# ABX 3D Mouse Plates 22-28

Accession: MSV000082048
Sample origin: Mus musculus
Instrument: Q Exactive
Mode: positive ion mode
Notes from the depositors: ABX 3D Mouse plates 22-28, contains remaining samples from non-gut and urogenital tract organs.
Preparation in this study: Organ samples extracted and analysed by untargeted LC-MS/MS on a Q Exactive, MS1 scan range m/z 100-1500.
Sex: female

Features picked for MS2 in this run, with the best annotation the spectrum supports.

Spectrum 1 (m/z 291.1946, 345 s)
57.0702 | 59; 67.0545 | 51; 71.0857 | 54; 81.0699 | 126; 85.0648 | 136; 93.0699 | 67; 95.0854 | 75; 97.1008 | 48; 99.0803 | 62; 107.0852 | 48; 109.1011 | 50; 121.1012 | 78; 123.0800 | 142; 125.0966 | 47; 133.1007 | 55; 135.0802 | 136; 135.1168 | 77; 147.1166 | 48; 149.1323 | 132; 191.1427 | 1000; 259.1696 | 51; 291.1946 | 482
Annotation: The ion is C18H27O3+. Confidence 0.98.
Peak formulas, by exact mass: 291.1946 C18H27O3+ (precursor); 259.1696 C17H23O2+ (CH4O lost); 191.1427 C13H19O+; 149.1323 C11H17+; 147.1166 C11H15+; 135.1168 C10H15+; 135.0802 C9H11O+; 133.1007 C10H13+; 125.0966 C8H13O+; 123.0800 C8H11O+; 121.1012 C9H13+; 109.1011 C8H13+; 107.0852 C8H11+; 99.0803 C6H11O+; 97.1008 C7H13+; 95.0854 C7H11+; 93.0699 C7H9+; 85.0648 C5H9O+; 81.0699 C6H9+; 71.0857 C5H11+; 67.0545 C5H7+; 57.0702 C4H9+

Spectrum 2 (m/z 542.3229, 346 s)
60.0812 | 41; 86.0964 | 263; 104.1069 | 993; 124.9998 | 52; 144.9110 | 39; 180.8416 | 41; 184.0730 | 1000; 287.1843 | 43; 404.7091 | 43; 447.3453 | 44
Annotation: [M+H]+ of LPC 20:5, C28H48NO7P (rule-based lipid annotation).
Peak formulas, by exact mass: 447.3453 C28H47O4+ (H2NO3P lost); 184.0730 C5H15NO4P+; 124.9998 C2H6O4P+; 104.1069 C5H14NO+; 86.0964 C5H12N+; 60.0812 C3H10N+

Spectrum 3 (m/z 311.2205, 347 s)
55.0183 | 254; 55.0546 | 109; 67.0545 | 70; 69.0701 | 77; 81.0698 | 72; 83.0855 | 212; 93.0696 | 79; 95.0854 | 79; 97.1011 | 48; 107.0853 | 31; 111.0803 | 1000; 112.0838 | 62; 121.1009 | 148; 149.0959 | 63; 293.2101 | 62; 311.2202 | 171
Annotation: The ion is C18H31O4+. Confidence 0.99.
Peak formulas, by exact mass: 311.2202 C18H31O4+ (precursor); 293.2101 C18H29O3+ (H2O lost); 149.0959 C10H13O+; 121.1009 C9H13+; 111.0803 C7H11O+; 97.1011 C7H13+; 95.0854 C7H11+; 93.0696 C7H9+; 83.0855 C6H11+; 81.0698 C6H9+; 69.0701 C5H9+; 67.0545 C5H7+; 55.0546 C4H7+; 55.0183 C3H3O+
